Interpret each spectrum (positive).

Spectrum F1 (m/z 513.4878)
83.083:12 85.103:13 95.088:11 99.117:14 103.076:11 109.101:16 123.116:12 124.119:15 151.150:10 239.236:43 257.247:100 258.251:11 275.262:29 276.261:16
Ion formula C32H65O4+; adduct and structure open. (p = 0.98). Observed at 6.8 min.
Peaks:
- 99.117 = C7H15+
- 103.076 = C5H11O2+
- 109.101 = C8H13+
- 239.236 = C16H31O+
- 257.247 = C16H33O2+

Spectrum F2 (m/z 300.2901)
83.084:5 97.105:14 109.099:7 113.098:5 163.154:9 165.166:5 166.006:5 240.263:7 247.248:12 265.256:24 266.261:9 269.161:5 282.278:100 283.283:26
Ion formula C18H38NO2+; adduct and structure open. (p = 1.00). Observed at 4.8 min.
Peaks:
- 282.278 = C18H36NO+

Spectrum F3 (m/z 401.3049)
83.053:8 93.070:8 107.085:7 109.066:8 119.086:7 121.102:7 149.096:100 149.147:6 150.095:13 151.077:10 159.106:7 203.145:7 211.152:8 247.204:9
Ion formula C26H41O3+; adduct and structure open. (p = 0.98). Observed at 4.9 min.
Peaks:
- 93.070 = C7H9+
- 107.085 = C8H11+
- 119.086 = C9H11+
- 121.102 = C9H13+
- 149.096 = C10H13O+
Ranked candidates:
- 0.07 COC(=O)CCC(C)C1CCC2C3C(=O)C=C4CC(C)CCC4(C)C3CCC12C as [M+H]+
- 0.05 Maxacalcitol, C=C1C(=CC=C2CCCC3(C)C2CCC3C(C)OCCC(C)(C)O)CC(O)CC1O as [M+H-H2O]+
- 0.88 other

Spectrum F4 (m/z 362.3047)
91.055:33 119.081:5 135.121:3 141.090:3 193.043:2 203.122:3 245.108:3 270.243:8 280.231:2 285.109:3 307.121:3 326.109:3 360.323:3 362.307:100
Ion formula C23H40NO2+; adduct and structure open. (p = 0.96). Observed at 3.5 min.
Peaks:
- 91.055 = C7H7+
- 141.090 = C8H13O2+
- 270.243 = C16H32NO2+
- 362.307 = C23H40NO2+ (precursor)

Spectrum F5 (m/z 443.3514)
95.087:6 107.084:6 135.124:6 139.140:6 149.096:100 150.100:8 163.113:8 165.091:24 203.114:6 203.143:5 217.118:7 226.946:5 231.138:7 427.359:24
Ion formula C29H47O3+; adduct and structure open. (p = 0.93). Observed at 6.7 min.
Peaks:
- 149.096 = C10H13O+
- 165.091 = C10H13O2+
- 203.143 = C14H19O+
- 231.138 = C15H19O2+

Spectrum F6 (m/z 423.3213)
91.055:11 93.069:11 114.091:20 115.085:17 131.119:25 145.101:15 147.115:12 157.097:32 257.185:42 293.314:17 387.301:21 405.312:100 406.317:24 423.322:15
Ion formula probably C24H43N2O4+. (p = 0.86). Observed at 3.5 min.
Peaks:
- 91.055 = C7H7+
- 114.091 = C6H12NO+
- 131.119 = C6H15N2O+
- 145.101 = C11H13+
- 157.097 = C7H13N2O2+
- 257.185 = C13H25N2O3+
- 387.301 = C24H39N2O2+
- 405.312 = C24H41N2O3+
- 423.322 = C24H43N2O4+ (precursor)

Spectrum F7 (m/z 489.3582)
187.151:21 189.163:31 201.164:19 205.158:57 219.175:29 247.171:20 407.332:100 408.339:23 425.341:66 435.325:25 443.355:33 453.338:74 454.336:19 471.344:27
C30H49O5+; most likely C30H48O5 as [M+H]+. No structure assigned. Likely class: Prenol lipids. (p = 0.93). Observed at 3.7 min.
Peaks:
- 189.163 = C14H21+
- 201.164 = C15H21+
- 205.158 = C14H21O+
- 219.175 = C15H23O+
- 407.332 = C29H43O+
- 408.339 = C29H44O+•
- 425.341 = C29H45O2+
- 435.325 = C30H43O2+
- 453.338 = C30H45O3+
Ranked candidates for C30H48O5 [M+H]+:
- 0.08 euscaphic acid, CC1CCC2(C(=O)O)CCC3(C)C(=CCC4C5(C)CC(O)C(O)C(C)(C)C5CCC43C)C2C1(C)O
- 0.06 bayogenin, CC1(C)CCC2(C(=O)O)CCC3(C)C(=CCC4C5(C)CC(O)C(O)C(C)(CO)C5CCC43C)C2C1
- 0.06 Asiatic Acid, CC1CCC2(C(=O)O)CCC3(C)C(=CCC4C5(C)CC(O)C(O)C(C)(CO)C5CCC43C)C2C1C
- 0.06 Madasiatic acid, CC1CCC2(C(=O)O)CCC3(C)C(=CCC4C5(C)CC(O)C(O)C(C)(C)C5C(O)CC43C)C2C1C
- 0.74 other

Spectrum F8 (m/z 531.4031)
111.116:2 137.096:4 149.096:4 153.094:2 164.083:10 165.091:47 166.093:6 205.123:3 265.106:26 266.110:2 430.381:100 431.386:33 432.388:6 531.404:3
vitamin e succinate, Cc1c(C)c2c(c(C)c1OC(=O)CCC(=O)O)CCC(C)(CCCC(C)CCCC(C)CCCC(C)C)O2 or a close isomer (C33H54O5, [M+H]+). Likely class: Prenol lipids. (p = 0.92). Observed at 8.8 min.
Peaks:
- 149.096 = C10H13O+
- 165.091 = C10H13O2+
- 265.106 = C14H17O5+
- 430.381 = C29H50O2+•
- 531.404 = C33H55O5+ (precursor)
Ranked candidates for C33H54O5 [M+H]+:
- 0.92 vitamin e succinate, Cc1c(C)c2c(c(C)c1OC(=O)CCC(=O)O)CCC(C)(CCCC(C)CCCC(C)CCCC(C)C)O2
- 0.08 other

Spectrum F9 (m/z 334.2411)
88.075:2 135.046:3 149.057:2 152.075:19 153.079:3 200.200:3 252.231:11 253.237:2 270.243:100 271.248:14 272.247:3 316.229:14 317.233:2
C17H36NO3S+; most likely C17H35NO3S as [M+H]+. No structure assigned. (p = 0.92). Observed at 3.7 min.
Peaks:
- 152.075 = C5H14NO2S+
- 252.231 = C16H30NO+
- 270.243 = C16H32NO2+
- 316.229 = C17H34NO2S+
Ranked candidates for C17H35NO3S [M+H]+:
- 0.19 CCCCCCCCCCCC(=O)NC(CO)CCS(C)=O (in silico)
- 0.81 other

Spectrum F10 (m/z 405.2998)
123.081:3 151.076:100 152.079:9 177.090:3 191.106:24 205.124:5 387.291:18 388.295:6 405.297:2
Ion formula C25H41O4+; adduct and structure open. Likely class: Prenol lipids. (p = 1.00). Observed at 5.9 min.
Peaks:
- 151.076 = C9H11O2+
- 191.106 = C12H15O2+
- 387.291 = C25H39O3+
- 405.297 = C25H41O4+ (precursor)

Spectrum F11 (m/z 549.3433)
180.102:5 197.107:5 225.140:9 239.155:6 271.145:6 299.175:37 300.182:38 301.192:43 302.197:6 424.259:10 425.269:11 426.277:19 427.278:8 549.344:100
C32H45N4O4+; most likely C32H44N4O4 as [M+H]+. No structure assigned. Likely class: Tetrapyrroles and derivatives. (p = 0.90). Observed at 3.1 min.
Peaks:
- 180.102 = C10H14NO2+
- 197.107 = C13H13N2+
- 225.140 = C15H17N2+
- 239.155 = C16H19N2+
- 271.145 = C16H19N2O2+
- 299.175 = C18H23N2O2+
- 301.192 = C18H25N2O2+
- 424.259 = C25H34N3O3+
- 425.269 = C27H37O4+
- 549.344 = C32H45N4O4+ (precursor)

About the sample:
Species: Homo sapiens
Mass spectrometer: maXis
Sample metadata: method: reverse phase C18, ESI positive, maXis II; clinical group: liver cirrhosis; extract: methanol-water (1:1); material: feces
Title: twin study
Repository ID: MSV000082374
